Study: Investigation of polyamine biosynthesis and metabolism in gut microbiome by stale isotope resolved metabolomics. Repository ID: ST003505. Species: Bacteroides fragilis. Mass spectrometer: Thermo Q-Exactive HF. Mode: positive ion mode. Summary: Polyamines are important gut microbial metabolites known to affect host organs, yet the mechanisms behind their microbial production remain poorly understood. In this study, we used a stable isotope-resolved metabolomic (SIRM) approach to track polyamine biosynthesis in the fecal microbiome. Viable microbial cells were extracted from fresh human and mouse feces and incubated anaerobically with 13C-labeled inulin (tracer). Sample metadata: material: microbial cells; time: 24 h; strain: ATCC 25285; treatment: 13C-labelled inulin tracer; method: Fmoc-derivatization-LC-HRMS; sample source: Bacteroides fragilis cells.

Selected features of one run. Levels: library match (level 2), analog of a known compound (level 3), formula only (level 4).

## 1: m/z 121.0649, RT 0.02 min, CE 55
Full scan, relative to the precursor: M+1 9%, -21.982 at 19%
53.0395/0.22[C4H5+ (loss of C4H4O)] 65.0394/0.31[C5H5+ (loss of C3H4O)] 79.0550/0.45[C6H7+ (loss of C2H2O)] 91.0549/0.93[C7H7+ (loss of CH2O)] 92.0582/0.29 93.0704/1.00[C7H9+ (loss of CO)] 95.0498/0.47[C6H7O+ (loss of C2H2)] 103.0548/0.41[C8H7+ (loss of H2O)] 105.0703/0.65 121.0652/0.66[C8H9O+ precursor]
Assignment: The ion is C8H9O+. (p = 1.00)

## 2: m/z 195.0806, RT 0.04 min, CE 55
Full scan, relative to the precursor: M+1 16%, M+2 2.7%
95.0861/0.03 152.0622/0.20[C12H8+•] 165.0701/0.27[C13H9+ (loss of CH2O)] 166.0781/0.06 167.0857/1.00[C13H11+ (loss of CO)] 168.0889/0.07 169.0651/0.04[C12H9O+ (loss of C2H2)] 176.0621/0.07 177.0702/0.18[C14H9+ (loss of H2O)] 195.0807/0.29[C14H11O+ precursor]
Assignment: The ion is C14H11O+. (p = 1.00)

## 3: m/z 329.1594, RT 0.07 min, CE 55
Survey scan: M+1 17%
57.0707/0.17[C4H9+] 68.9979/0.29[C3HO2+] 87.0083/0.10[C3H3O3+] 111.0082/0.33[C5H3O3+] 129.0184/1.00[C5H5O4+] 139.0029/0.51 189.8620/0.10 201.8966/0.10 304.8648/0.19 304.8824/0.13
Assignment: The ion is C16H25O7+. (p = 0.99).
Ranked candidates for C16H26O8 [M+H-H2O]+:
  CCCCCCCCOC(=O)CC(O)(CC(=O)OC(C)=O)C(=O)O 10%
  CCCCOC(=O)CC(O)(CC(=O)OCCCC)C(=O)OC(C)=O 9%
  CCCCOC(=O)CC(O)(CC(=O)OC(C)=O)C(=O)OCCCC 9%
  3-acetyloxycarbonyl-3-hydroxy-5-octoxy-5-oxopentanoic acid, CCCCCCCCOC(=O)CC(O)(CC(=O)O)C(=O)OC(C)=O 5%
  CCCCC(CC)COC(=O)CC(O)(CC(=O)OC(C)=O)C(=O)O 5%
  other 62%

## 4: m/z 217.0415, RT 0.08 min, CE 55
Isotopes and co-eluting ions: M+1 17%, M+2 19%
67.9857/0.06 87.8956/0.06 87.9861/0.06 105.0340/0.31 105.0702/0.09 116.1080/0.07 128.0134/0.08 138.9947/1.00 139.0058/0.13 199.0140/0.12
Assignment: The ion is C14H10K+. This ion alone may not settle the call. (p = 0.96)

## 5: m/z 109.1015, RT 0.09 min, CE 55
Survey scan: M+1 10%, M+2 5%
53.0394/0.09[C4H5+ (loss of C4H8)] 55.0552/0.14[C4H7+ (loss of C4H6)] 67.0550/1.00[C5H7+ (loss of C3H6)] 79.0550/0.21[C6H7+ (loss of C2H6)] 80.0583/0.08 81.0342/0.39 81.0706/0.54[C6H9+ (loss of C2H4)] 91.0550/0.10 94.0418/0.08 109.1016/0.69[C8H13+ precursor]
Assignment: The ion is C8H13+. (p = 1.00)

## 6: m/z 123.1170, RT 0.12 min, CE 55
53.0394/0.09[C4H5+ (loss of C5H10)] 67.0549/0.30[C5H7+ (loss of C4H8)] 79.0549/0.72[C6H7+ (loss of C3H8)] 81.0705/1.00[C6H9+ (loss of C3H6)] 95.0497/0.78 95.0861/0.19[C7H11+ (loss of C2H4)] 105.0340/0.18 105.0451/0.06 108.0573/0.08 123.1171/0.17[C9H15+ precursor]
Assignment: The ion is C9H15+. (p = 1.00)

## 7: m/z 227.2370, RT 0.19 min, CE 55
55.0551/0.79[C4H7+ (loss of C11H24O)] 57.0706/0.64[C4H9+ (loss of C11H22O)] 67.0549/0.43[C5H7+ (loss of C10H24O)] 69.0706/1.00[C5H9+ (loss of C10H22O)] 81.0704/0.41[C6H9+ (loss of C9H22O)] 83.0861/0.46[C6H11+ (loss of C9H20O)] 93.0705/0.36 95.0860/0.31[C7H11+ (loss of C8H20O)] 117.1307/0.27 199.0394/0.37
Assignment: The ion is C15H31O+. (p = 0.97)

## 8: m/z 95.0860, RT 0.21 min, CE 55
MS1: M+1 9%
53.0395/0.04[C4H5+ (loss of C3H6)] 55.0551/0.32[C4H7+ (loss of C3H4)] 62.9907/0.08 65.0394/0.06[C5H5+ (loss of C2H6)] 67.0550/0.94[C5H7+ (loss of C2H4)] 68.0584/0.04 73.8966/0.03 91.0548/0.04 93.0703/0.19 95.0860/1.00[C7H11+ precursor]
Assignment: The ion is C7H11+. (p = 1.00)

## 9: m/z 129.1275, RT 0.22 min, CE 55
55.0550/1.00[C4H7+ (loss of C4H10O)] 56.9294/0.21 69.0707/0.70[C5H9+ (loss of C3H8O)] 88.0184/0.24 88.0763/0.19 88.1126/0.29 116.0832/0.20 117.9588/0.22
Assignment: C8H17O+; most likely C8H16O as [M+H]+. No structure assigned. (p = 0.94)

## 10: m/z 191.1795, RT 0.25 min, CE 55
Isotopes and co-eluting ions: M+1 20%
67.0550/0.37[C5H7+ (loss of C9H16)] 69.0707/0.29[C5H9+ (loss of C9H14)] 79.0549/0.48[C6H7+ (loss of C8H16)] 81.0706/0.40[C6H9+ (loss of C8H14)] 93.0704/0.89[C7H9+ (loss of C7H14)] 95.0860/0.61[C7H11+ (loss of C7H12)] 107.0860/1.00[C8H11+ (loss of C6H12)] 121.1014/0.76[C9H13+ (loss of C5H10)] 135.0443/0.36 135.1170/0.36[C10H15+ (loss of C4H8)]
Assignment: The ion is C14H23+. (p = 1.00)

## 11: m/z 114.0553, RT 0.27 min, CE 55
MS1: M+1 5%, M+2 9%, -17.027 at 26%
55.0551/0.14[C4H7+ (loss of CHNO2)] 58.0296/0.69[C2H4NO+ (loss of C3H4O)] 59.0500/0.07[C3H7O+ (loss of C2HNO)] 67.0550/0.07 69.0706/0.08 73.0476/0.12 79.0550/0.06 86.0606/1.00[C4H8NO+ (loss of CO)] 91.0580/0.51 114.0553/0.45[C5H8NO2+ precursor]
Assignment: The ion is C5H8NO2+. (p = 0.98).
Ranked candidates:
  4-(methylamino)-4-oxobutanoic acid, CNC(=O)CCC(=O)O as [M+H-H2O]+ 18%
  N-Methylsuccinimide, CN1C(=O)CCC1=O as [M+H]+ 6%
  other 76%

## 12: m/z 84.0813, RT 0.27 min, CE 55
51.0671/0.04 52.9864/0.05 53.0030/0.10 55.0551/1.00[C4H7+ (loss of CH3N)] 56.0503/0.06[C3H6N+ (loss of C2H4)] 56.0585/0.09 57.0707/0.12[C4H9+ (loss of HCN)] 65.0393/0.08 67.0549/0.31[C5H7+ (loss of NH3)] 84.0814/0.10[C5H10N+ precursor]
Assignment: The ion is C5H10N+. (p = 0.92)

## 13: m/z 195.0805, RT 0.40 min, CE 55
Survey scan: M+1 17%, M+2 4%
55.0551/0.02 152.0621/0.19[C12H8+•] 165.0700/0.28[C13H9+ (loss of CH2O)] 166.0791/0.07 167.0857/1.00[C13H11+ (loss of CO)] 168.0891/0.07 169.0647/0.02 176.0623/0.07 177.0700/0.21[C14H9+ (loss of H2O)] 195.0806/0.29[C14H11O+ precursor]
Assignment: The ion is C14H11O+. (p = 1.00)

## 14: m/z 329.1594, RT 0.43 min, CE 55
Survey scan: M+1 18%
57.0707/0.14[C4H9+] 61.0292/0.09[C2H5O2+] 68.9979/0.32[C3HO2+] 77.0695/0.09 111.0081/0.26[C5H3O3+] 129.0185/1.00[C5H5O4+] 130.0220/0.10 130.8774/0.09 139.0028/0.40 304.8702/0.11
Assignment: The ion is C16H25O7+. (p = 0.99).
Ranked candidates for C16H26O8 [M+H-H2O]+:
  CCCCCCCCOC(=O)CC(O)(CC(=O)OC(C)=O)C(=O)O 10%
  CCCCOC(=O)CC(O)(CC(=O)OCCCC)C(=O)OC(C)=O 9%
  CCCCOC(=O)CC(O)(CC(=O)OC(C)=O)C(=O)OCCCC 9%
  3-acetyloxycarbonyl-3-hydroxy-5-octoxy-5-oxopentanoic acid, CCCCCCCCOC(=O)CC(O)(CC(=O)O)C(=O)OC(C)=O 5%
  CCCCC(CC)COC(=O)CC(O)(CC(=O)OC(C)=O)C(=O)O 5%
  other 62%

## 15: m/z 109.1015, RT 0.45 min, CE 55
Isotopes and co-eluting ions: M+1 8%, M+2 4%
55.0551/0.11[C4H7+ (loss of C4H6)] 65.0394/0.08[C5H5+ (loss of C3H8)] 67.0550/1.00[C5H7+ (loss of C3H6)] 69.0706/0.08[C5H9+ (loss of C3H4)] 79.0550/0.22[C6H7+ (loss of C2H6)] 80.0583/0.08 81.0341/0.19 81.0705/0.44[C6H9+ (loss of C2H4)] 94.0419/0.11 109.1016/0.56[C8H13+ precursor]
Assignment: The ion is C8H13+. Possibly formed in the source. (p = 1.00)

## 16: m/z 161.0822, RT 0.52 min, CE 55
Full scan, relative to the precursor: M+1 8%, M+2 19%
68.0502/0.45[C4H6N+ (loss of C4H3N3)] 79.0298/0.32[C4H3N2+ (loss of C4H6N2)] 93.0453/0.78[C5H5N2+ (loss of C3H4N2)] 96.0449/0.40 105.0705/0.29 119.0858/0.22 120.0559/1.00[C6H6N3+ (loss of C2H3N)] 121.0639/0.18[C6H7N3+•] 133.1014/0.18 161.0822/0.29[C8H9N4+ precursor]
Assignment: The ion is C8H9N4+. (p = 1.00)

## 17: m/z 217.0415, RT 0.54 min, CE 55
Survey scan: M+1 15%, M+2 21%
70.9158/0.05 71.0211/0.05 95.0498/0.07[C6H7O+ (loss of C7H3Cl)] 105.0339/0.28[C7H5O+ (loss of C6H5Cl)] 128.0132/0.07 129.0103/0.08[C6H6ClO+ (loss of C7H4)] 138.9947/1.00[C7H4ClO+ (loss of C6H6)] 199.0146/0.09 212.8251/0.05 214.0907/0.05
Assignment: C13H10ClO+; most likely C13H9ClO as [M+H]+. No structure assigned. (p = 0.98).
Ranked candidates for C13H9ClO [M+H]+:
  4-Chlorobenzophenone, O=C(c1ccccc1)c1ccc(Cl)cc1 27%
  (3-chlorophenyl)-phenylmethanone, O=C(c1ccccc1)c1cccc(Cl)c1 10%
  2-Chlorobenzophenone, O=C(c1ccccc1)c1ccccc1Cl 9%
  other 54%

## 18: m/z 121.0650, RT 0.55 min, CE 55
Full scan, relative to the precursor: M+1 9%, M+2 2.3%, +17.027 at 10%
53.0395/0.09[C4H5+ (loss of C4H4O)] 91.0548/0.73[C7H7+ (loss of CH2O)] 92.0581/0.04 93.0705/0.63[C7H9+ (loss of CO)] 95.0497/0.61[C6H7O+ (loss of C2H2)] 103.0548/0.96[C8H7+ (loss of H2O)] 104.0581/0.04 105.0452/0.11 105.0703/0.05 121.0652/1.00[C8H9O+ precursor]
Assignment: The ion is C8H9O+. (p = 1.00)

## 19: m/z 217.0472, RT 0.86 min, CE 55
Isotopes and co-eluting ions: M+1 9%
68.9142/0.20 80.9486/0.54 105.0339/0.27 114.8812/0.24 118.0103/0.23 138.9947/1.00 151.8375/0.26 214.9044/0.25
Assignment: No annotation.

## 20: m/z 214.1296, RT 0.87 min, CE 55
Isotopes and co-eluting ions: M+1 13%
60.0565/0.03 70.0658/0.05[C4H8N+ (loss of C4H8N4O2)] 85.0403/0.18[C3H5N2O+ (loss of C5H11N3O)] 98.0606/0.24[C5H8NO+ (loss of C3H8N4O)] 113.0349/0.08[C4H5N2O2+ (loss of C4H11N3)] 127.0869/0.54[C6H11N2O+ (loss of C2H5N3O)] 155.0817/1.00[C7H11N2O2+ (loss of CH5N3)] 156.0851/0.05 197.1036/0.03 214.1299/0.06[C8H16N5O2+ precursor]
Assignment: C8H16N5O2+; most likely C8H15N5O2 as [M+H]+. No structure assigned. (p = 1.00).
Ranked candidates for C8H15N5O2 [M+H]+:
  2-[3-[(2S)-3,6-dioxopiperazin-2-yl]propyl]guanidine, NC(N)=NCCCC1NC(=O)CNC1=O 46%
  other 54%

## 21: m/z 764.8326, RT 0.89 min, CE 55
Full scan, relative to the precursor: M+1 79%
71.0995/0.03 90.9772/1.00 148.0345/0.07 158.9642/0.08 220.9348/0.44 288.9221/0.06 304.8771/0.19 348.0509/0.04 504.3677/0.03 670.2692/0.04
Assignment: No annotation.

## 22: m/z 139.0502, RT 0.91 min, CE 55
66.0347/0.02[C4H4N+ (loss of C2H3NO2)] 68.0502/0.03 74.0972/0.07 93.0453/0.44[C5H5N2+ (loss of CH2O2)] 95.0609/0.23[C5H7N2+ (loss of CO2)] 97.0401/0.03[C4H5N2O+ (loss of C2H2O)] 121.0400/1.00[C6H5N2O+ (loss of H2O)] 122.0433/0.04 122.0603/0.02 139.0503/0.42[C6H7N2O2+ precursor]
Assignment: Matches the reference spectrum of Urocanic acid. Formula C6H6N2O2, ion [M+H]+, structure O=C(O)C=Cc1cnc[nH]1.

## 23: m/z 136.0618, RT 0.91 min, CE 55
61.0062/0.01 61.0080/0.01 92.0250/0.01[C4H2N3+ (loss of CH4N2)] 94.0405/0.05[C4H4N3+ (loss of CH2N2)] 97.0732/0.01 109.0515/0.01[C4H5N4+ (loss of HCN)] 109.0762/0.01 119.0356/0.17[C5H3N4+ (loss of NH3)] 125.0709/0.01 136.0619/1.00[C5H6N5+ precursor]
Assignment: The ion is C5H6N5+. (p = 1.00)

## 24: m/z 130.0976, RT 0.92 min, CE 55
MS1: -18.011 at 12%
60.0565/0.08 70.0659/1.00[C4H8N+ (loss of CH4N2O)] 71.0499/0.14[C4H7O+ (loss of CH5N3)] 78.9978/0.12 88.1127/0.13 97.0082/0.62 111.0921/0.06 112.0874/0.05[C5H10N3+ (loss of H2O)] 120.0240/0.16 130.0979/0.07[C5H12N3O+ precursor]
Assignment: The ion is C5H12N3O+. (p = 0.94).
Ranked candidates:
  4-guanidinobutanal, N=C(N)NCCCC=O as [M+H]+ 16%
  1-(diaminomethylidene)pyrrolidin-1-ium-2-ol, NC(N)=[N+]1CCCC1O as [M+H]+ 3%
  other 81%

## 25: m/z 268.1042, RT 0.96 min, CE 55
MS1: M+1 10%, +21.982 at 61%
62.9825/0.02 136.0620/1.00[C5H6N5+ (loss of C5H8O4)] 137.0654/0.03
Assignment: The ion is C10H14N5O4+. (p = 0.91).
Ranked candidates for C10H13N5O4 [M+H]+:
  2-(hydroxymethyl)-5-(2-imino-1H-purin-9-yl)oxolane-3,4-diol, N=c1nc2c(c[nH]1)ncn2C1OC(CO)C(O)C1O 14%
  Adenosine, Nc1ncnc2c1ncn2C1OC(CO)C(O)C1O 8%
  2-(6-aminopurin-9-yl)oxane-3,4,5-triol, Nc1ncnc2c1ncn2C1OCC(O)C(O)C1O 5%
  other 73%

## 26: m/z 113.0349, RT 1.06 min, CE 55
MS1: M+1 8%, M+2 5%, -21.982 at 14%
68.0138/0.01[C3H2NO+ (loss of CH3NO)] 70.0295/0.63[C3H4NO+ (loss of HNCO)] 71.0328/0.01 72.9379/0.05 90.9482/0.02 95.0246/0.07[C4H3N2O+ (loss of H2O)] 95.0609/0.01 96.0085/0.50[C4H2NO2+ (loss of NH3)] 97.0119/0.01 113.0349/1.00[C4H5N2O2+ precursor]
Assignment: C4H4N2O2, seen as [M+H]+. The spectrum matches Uracil, O=c1cc[nH]c(=O)[nH]1 (MSI level 2).

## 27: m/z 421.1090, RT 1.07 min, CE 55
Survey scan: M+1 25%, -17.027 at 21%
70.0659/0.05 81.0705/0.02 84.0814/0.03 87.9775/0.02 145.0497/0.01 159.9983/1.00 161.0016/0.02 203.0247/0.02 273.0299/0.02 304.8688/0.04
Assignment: Unknown.

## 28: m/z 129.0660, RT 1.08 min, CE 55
55.0187/0.26[C3H3O+ (loss of C2H6N2O)] 56.0503/0.42[C3H6N+ (loss of C2H3NO2)] 72.0451/0.37[C3H6NO+ (loss of C2H3NO)] 84.0450/1.00[C4H6NO+ (loss of CH3NO)] 84.0814/0.19 97.0081/0.57 101.0715/0.16[C4H9N2O+ (loss of CO)] 112.0760/0.15 120.0240/0.13 129.0659/0.26[C5H9N2O2+ precursor]
Assignment: The ion is C5H9N2O2+. (p = 1.00)

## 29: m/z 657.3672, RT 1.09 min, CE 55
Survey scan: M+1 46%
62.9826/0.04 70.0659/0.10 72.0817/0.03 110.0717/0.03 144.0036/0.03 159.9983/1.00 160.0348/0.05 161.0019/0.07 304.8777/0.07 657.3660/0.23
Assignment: Unassigned.

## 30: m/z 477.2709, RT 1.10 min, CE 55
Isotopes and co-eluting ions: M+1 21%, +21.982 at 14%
55.0552/0.03 70.0659/0.31[C4H8N+] 72.0815/0.91[C4H10N+] 91.0548/0.13[C7H7+] 116.0710/0.54[C5H10NO2+] 119.0495/0.18[C8H7O+] 136.0759/1.00[C8H10NO+] 137.0792/0.05 159.9983/0.30 171.1494/0.23[C9H19N2O+]
Assignment: The ion is C24H37N4O6+. (p = 0.99)
